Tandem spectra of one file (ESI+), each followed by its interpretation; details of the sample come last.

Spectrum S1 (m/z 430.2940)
133.098 31
145.099 31 C11H13+
147.116 28 C11H15+
149.095 24 C10H13O+
157.100 26 C12H13+
158.078 38
159.117 32 C12H15+
161.132 27 C12H17+
163.109 20 C11H15O+
171.117 24
173.129 20
183.115 30 C14H15+
185.132 31 C14H17+
187.145 28
189.128 18 C13H17O+
197.129 40
199.147 53 C15H19+
209.129 86 C16H17+
210.134 20
211.146 45 C16H19+
213.162 100 C16H21+
223.146 27 C17H19+
225.163 43 C17H21+
227.143 52 C16H19O+
227.176 31 C17H23+
229.155 29 C16H21O+
237.157 20
239.178 19 C18H23+
241.155 21 C17H21O+
241.197 19
295.241 26 C22H31+
319.237 72 C24H31+
320.244 19
337.251 97 C24H33O+ loss of C2H7NO3
338.255 33
412.281 87 C26H38NO3+ loss of H2O
Call: Ion formula C26H40NO4+; adduct and structure open. tR 242 s.

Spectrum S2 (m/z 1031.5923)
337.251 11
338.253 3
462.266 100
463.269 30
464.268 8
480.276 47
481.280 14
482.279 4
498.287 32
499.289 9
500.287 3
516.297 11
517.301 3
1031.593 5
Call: Ion formula C52H91N2O14S2+; adduct and structure open. Likely class: Steroids and steroid derivatives. tR 248 s.

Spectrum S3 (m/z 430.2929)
133.100 14 C10H13+
145.098 18
147.114 15
157.101 26 C12H13+
158.080 38 C7H12NO3+
159.114 30
171.116 18 C13H15+
173.130 13 C13H17+
183.116 24 C14H15+
185.131 23 C14H17+
187.147 13 C14H19+
197.133 13
199.146 57 C15H19+
200.151 14
209.131 69 C16H17+
211.147 32 C16H19+
213.163 61 C16H21+
223.148 18 C17H19+
225.162 31 C17H21+
227.143 76 C16H19O+
227.176 33 C17H23+
229.159 17 C16H21O+
237.160 15 C18H21+
239.177 15 C18H23+
241.159 13 C17H21O+
241.193 19 C18H25+
243.172 17 C17H23O+
255.175 13 C18H23O+
293.224 16 C22H29+
295.239 18 C22H31+
319.241 76 C24H31+
320.242 24
337.250 100 C24H33O+ loss of C2H7NO3
338.254 27
412.282 76 C26H38NO3+ loss of H2O
413.285 24
Call: Ion formula C26H40NO4+; adduct and structure open. Likely class: Steroids and steroid derivatives. tR 276 s.

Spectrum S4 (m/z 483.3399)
145.098 3 C6H13N2O2+
157.099 3 C12H13+
158.079 9 C7H12NO3+ (piece *C(C)CCC(=O)NCC(=O)O)
159.117 6 C12H15+
169.079 3
171.118 3
173.133 3
185.134 3
187.145 3
199.147 12 C15H19+
209.132 15 C16H17+
211.148 6 C16H19+
213.162 12 C16H21+
214.167 3
223.145 4 C17H19+
225.162 5 C17H21+
227.142 21 C16H19O+
227.178 8 C17H23+
228.146 4
229.156 4 C16H21O+
239.180 4
241.158 5 C17H21O+
241.197 5
243.174 4 C17H23O+
293.227 3
295.207 4 C14H31O6+
295.240 4
319.240 27 C24H31+
320.245 7
337.250 60 C24H33O+
338.253 19
412.281 100 C26H38NO3+ loss of H9NO3
413.285 30
414.293 4
430.295 17 C26H40NO4+ loss of 2 H2O + NH3
431.296 5
Call: Putatively glycocholic acid (C26H43NO6, [M+NH4]+): CC(CCC(=O)NCC(=O)O)C1CCC2C3C(O)CC4CC(O)CCC4(C)C3CC(O)C12C. Compound class: Lipids and lipid-like molecules > Steroids and steroid derivatives. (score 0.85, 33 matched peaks). tR 279 s.

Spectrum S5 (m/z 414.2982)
105.069 24 C8H9+
107.084 35 C8H11+
109.097 19
119.084 27 C9H11+
121.098 28
133.099 34 C10H13+
135.115 38 C10H15+
143.085 16 C11H11+
145.099 34
147.116 42 C11H15+
149.131 25 C11H17+
158.080 39 C7H12NO3+
159.117 48 C12H15+
161.131 42 C12H17+
163.111 18 C11H15O+
171.116 18 C13H15+
173.132 30 C13H17+
175.112 17 C12H15O+
175.148 35 C13H19+
177.126 36 C12H17O+
185.130 25 C14H17+
187.146 31 C14H19+
189.127 18 C13H17O+
189.163 30 C14H21+
199.148 26 C15H19+
201.163 100 C15H21+
202.166 18
211.148 24 C16H19+
213.162 32 C16H21+
215.178 85 C16H23+
227.179 25 C17H23+
229.159 19 C16H21O+
229.192 18 C17H25+
321.258 51 C24H33+ loss of C2H7NO3
339.266 60 C24H35O+ loss of C2H5NO2
414.298 34 C26H40NO3+ (precursor)
Call: Ion formula C26H40NO3+; adduct and structure open. Likely class: Steroids and steroid derivatives. tR 304 s.

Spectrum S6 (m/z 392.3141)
107.085 18 C8H11+
109.101 18 C8H13+
119.083 21 C9H11+
121.100 31 C9H13+
133.101 27 C10H13+
135.116 33 C10H15+
145.100 33 C11H13+
147.116 35 C11H15+
149.131 24 C11H17+
159.114 31
161.132 23 C12H17+
163.113 17
175.145 20 C13H19+
185.131 20 C14H17+
187.148 38 C14H19+
189.160 21
199.147 26 C15H19+
201.163 37 C15H21+
203.143 22 C14H19O+
211.148 44 C16H19+
213.164 22 C16H21+
215.178 64 C16H23+
225.159 19
227.177 26
229.159 38
229.194 18 C17H25+
231.177 18
243.175 19
243.207 18 C18H27+
245.188 18 C17H25O+
297.226 19
321.255 59 C24H33+ loss of H9NO3
339.267 94 C24H35O+ loss of 2 H2O + NH3
340.269 25
356.293 100 C24H38NO+ loss of 2 H2O
357.297 25
Call: Ion formula C24H42NO3+; adduct and structure open. Likely class: Steroids and steroid derivatives. tR 313 s.

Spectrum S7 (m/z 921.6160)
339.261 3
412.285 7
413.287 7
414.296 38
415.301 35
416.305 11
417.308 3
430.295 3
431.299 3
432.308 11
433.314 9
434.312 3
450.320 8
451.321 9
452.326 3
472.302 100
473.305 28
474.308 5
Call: Ion formula C52H86N2NaO10+; adduct and structure open. This ion alone may not settle the call. tR 318 s.

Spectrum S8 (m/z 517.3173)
105.066 8
109.099 7
119.084 6 C9H11+
121.099 6
133.101 11 C10H13+
145.098 11
147.116 10 C11H15+
157.098 7
159.115 14 C12H15+
161.130 6
173.130 7 C13H17+
184.073 9
185.130 6 C14H17+
187.150 6 C11H23S+
199.146 7 C15H19+
201.164 10 C15H21+
213.163 20 C16H21+
214.163 6
215.178 10 C16H23+
227.179 15 C17H23+
241.192 14 C18H25+
253.194 8 C19H25+
255.210 21 C19H27+
355.192 8 C19H31O4S+
365.319 52 C24H45S+
366.320 16
381.202 6
383.326 30
384.333 12
431.275 11
443.303 6
463.288 100 C27H43O4S+ loss of 3 H2O
464.289 40
465.290 10
481.299 7 C27H45O5S+ loss of 2 H2O
517.312 37 C27H49O7S+ (precursor)
Call: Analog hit: 5beta-Cholestane-3alpha,7alpha,12alpha,26-tetrol | CC(CO)CCCC(C)C1CCC2C3C(O)CC4CC(O)CCC4(C)C3CC(O)C12C | [M+H]+ | delta +79.9568 | +O3S. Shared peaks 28, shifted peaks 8. Likely C27H48O7S, observed as [M+H]+. The scaffold is a hypothesis. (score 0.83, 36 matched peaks). tR 323 s.

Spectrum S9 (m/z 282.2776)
95.086 6 C7H11+
96.081 6 C6H10N+
97.067 3
98.069 2
105.070 7 C8H9+
107.084 2 C8H11+
108.077 2
109.101 5 C8H13+
120.082 2
121.101 5 C9H13+
123.116 4 C9H15+
131.084 2
135.116 6 C10H15+
137.132 6 C10H17+
149.117 2
157.097 2
160.110 2
161.125 2
163.152 3
164.089 2
178.171 2
182.193 2
184.207 3 C12H26N+ loss of C6H10O
205.195 2 C15H25+ loss of C3H11NO
210.136 2
222.225 2
236.200 7
252.266 28 C17H34N+ loss of CH2O
253.269 8
262.245 8
263.246 2
264.269 42 C18H34N+ loss of H2O
265.268 13
266.190 2
266.276 2
282.279 100 C18H36NO+ (precursor)
Call: Ion formula C18H36NO+; adduct and structure open. tR 328 s.

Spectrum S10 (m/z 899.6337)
158.080 2
227.145 2
319.241 6 C24H31+
337.251 25 C24H33O+
338.255 6
339.264 2
395.293 4 C27H39O2+
412.282 100 C26H38NO3+
413.287 32
414.297 28 C26H40NO3+
415.303 8 C23H43O6+
416.309 4
428.307 2
430.293 50 C26H40NO4+
431.299 15
432.306 8 C26H42NO4+
448.304 16 C26H42NO5+
449.309 4
450.316 4
466.317 18
467.316 5
Call: Ion formula C52H87N2O10+; adduct and structure open. Likely class: Steroids and steroid derivatives. tR 345 s.
Ranked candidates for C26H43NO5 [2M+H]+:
  Glycoursodeoxycholic acid, CC(CCC(=O)NCC(=O)O)C1CCC2C3C(O)CC4CC(O)CCC4(C)C3CCC12C 0.22
  Glycohyodeoxycholic acid, CC(CCC(=O)NCC(=O)O)C1CCC2C3CC(O)C4CC(O)CCC4(C)C3CCC12C 0.17
  none of these 0.61

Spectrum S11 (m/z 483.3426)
147.117 4 C11H15+
158.081 15 C7H12NO3+
159.118 8
161.129 5
175.148 4
183.114 4
184.073 6
185.130 7 C14H17+
199.149 13 C15H19+
209.132 16 C16H17+
211.148 7 C16H19+
213.164 18 C16H21+
215.179 5
223.147 5 C17H19+
225.164 6 C17H21+
227.142 20 C16H19O+
227.178 12 C17H23+
228.146 5
228.183 4
229.162 4
241.195 8 C18H25+
243.172 5 C17H23O+
253.194 6
295.206 4
295.236 5 C17H31N2O2+
319.241 28 C24H31+
320.244 7
337.253 63 C24H33O+
338.253 19
409.313 6
411.322 9
412.283 100 C26H38NO3+ loss of H9NO3
413.286 29
414.290 4
430.294 16 C26H40NO4+ loss of 2 H2O + NH3
431.300 5
Call: C26H43NO6, [M+NH4]+: glycocholic acid or an isomer (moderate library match). CC(CCC(=O)NCC(=O)O)C1CCC2C3C(O)CC4CC(O)CCC4(C)C3CC(O)C12C. (Lipids and lipid-like molecules > Steroids and steroid derivatives). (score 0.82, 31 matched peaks). tR 352 s.

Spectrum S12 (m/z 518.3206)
104.105 39
146.980 28 C2H5NaO4P+
184.073 7
313.272 30 C19H37O3+
314.274 4
415.225 3
459.248 100 C21H41NaO7P+ loss of C3H9N
460.251 25
461.250 5
518.325 6
Call: Lipid LPC 16:0 (C24H50NO7P, [M+Na]+); chains and positions are not fixed. tR 354 s.

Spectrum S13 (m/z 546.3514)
104.106 31 C5H14NO+
109.100 2 C8H13+
146.980 27 C2H5NaO4P+
176.994 2
177.159 2
184.068 4
189.164 3
201.168 3
203.183 2
215.180 3
341.303 24 C21H41O3+
342.308 7
443.254 3
487.278 100 C23H45NaO7P+ loss of C3H9N
488.283 26
489.287 3
546.353 8 C26H54NNaO7P+ (precursor)
Call: C26H54NO7P, [M+Na]+: LPC 18:0 or an isomer (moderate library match). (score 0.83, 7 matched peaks). tR 386 s.

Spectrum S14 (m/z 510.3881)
104.105 50 C5H14NO+
105.109 3
124.998 22 C2H6O4P+
175.145 2
181.026 20
184.072 100 C5H15NO4P+
185.076 6
240.100 21
241.103 3
508.375 30
510.382 15
Call: [M+H]+ of C26H56NO6P. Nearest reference: LPC O-18:0; the fit is partial. Compound class: ether lysophosphatidylcholine. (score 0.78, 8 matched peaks). tR 399 s.

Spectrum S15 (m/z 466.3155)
145.100 14 C11H13+
147.116 14 C11H15+
157.101 10 C12H13+
158.080 31 C7H12NO3+ (piece *C(C)CCC(=O)NCC(=O)O)
159.113 17
161.131 11 C12H17+
171.117 12 C13H15+
183.116 20 C14H15+
185.132 13 C14H17+
187.148 9 C14H19+
199.147 40 C15H19+
201.162 10 C15H21+
209.131 47 C16H17+
210.136 11
211.148 24 C16H19+
213.162 51 C16H21+
223.148 11 C17H19+
225.163 18 C17H21+
227.141 50 C16H19O+
227.180 27
228.148 13
229.159 16 C16H21O+
237.164 10 C18H21+
241.161 15
241.196 14
243.173 11 C17H23O+
293.226 14
294.312 10
295.207 14
295.237 10
319.240 60 C24H31+
320.244 13
337.251 100 C24H33O+
338.253 27
412.282 94 C26H38NO3+ loss of 3 H2O
413.285 25
Call: Neutral formula C26H43NO6 ([M+H]+); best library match glycocholic acid, SMILES CC(CCC(=O)NCC(=O)O)C1CCC2C3C(O)CC4CC(O)CCC4(C)C3CC(O)C12C. Class: Lipids and lipid-like molecules / Steroids and steroid derivatives. tR 407 s.

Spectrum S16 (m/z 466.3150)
121.100 9 C9H13+
143.083 8 C11H11+
147.113 12
157.100 12 C12H13+
158.078 29
159.091 17
159.116 18 C12H15+
161.132 12 C12H17+
185.133 14
188.069 29
197.133 8 C15H17+
198.109 11
199.151 30
200.152 9
209.130 36 C16H17+
210.133 13
211.148 22 C16H19+
213.162 37 C16H21+
223.148 12 C17H19+
225.163 14 C17H21+
227.144 51 C16H19O+
227.179 19 C17H23+
228.151 11
229.155 12 C16H21O+
241.190 16
255.172 8
293.214 10
293.226 10
295.210 10
295.241 12
318.207 11
319.242 62 C24H31+
337.252 100 C24H33O+
338.254 24
412.284 86 C26H38NO3+ loss of 3 H2O
413.288 20
Call: Tentative: glycocholic acid (C26H43NO6, [M+H]+), C1(O)CC2CC(O)CCC2(C)C2CC(O)C3(C)C(C(C)CCC(=O)NCC(=O)O)CCC3C12, or a close isomer. Compound class: Steroids and steroid derivatives. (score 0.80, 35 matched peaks). tR 445 s.

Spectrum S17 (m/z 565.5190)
97.062 13
99.081 9
107.081 10
109.101 28 C8H13+
111.080 11 C7H11O+
121.101 21 C9H13+
123.115 22 C9H15+
125.093 10
125.134 10
133.098 10
135.104 14
139.108 18
140.115 11
149.129 24
151.147 19 C11H19+
153.127 11 C10H17O+
163.146 27 C12H19+
165.164 11 C12H21+
167.144 16
177.163 22 C13H21+
181.156 20 C12H21O+
184.075 12
191.175 23
195.172 10 C13H23O+
205.191 11
209.191 15
223.193 10
247.243 69 C18H31+
248.248 15
265.250 100 C18H33O+
266.254 22
284.288 30
530.493 10
563.123 12
563.345 11
563.392 19
Call: Ion formula C36H69O4+; adduct and structure open. Likely class: Fatty Acyls. tR 461 s.

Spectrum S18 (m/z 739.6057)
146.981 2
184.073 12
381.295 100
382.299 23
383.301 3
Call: Ion formula C42H84NaO8+; adduct and structure open. tR 463 s.

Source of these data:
Source given for the study: animalia
Acquired on: maXis
Preparation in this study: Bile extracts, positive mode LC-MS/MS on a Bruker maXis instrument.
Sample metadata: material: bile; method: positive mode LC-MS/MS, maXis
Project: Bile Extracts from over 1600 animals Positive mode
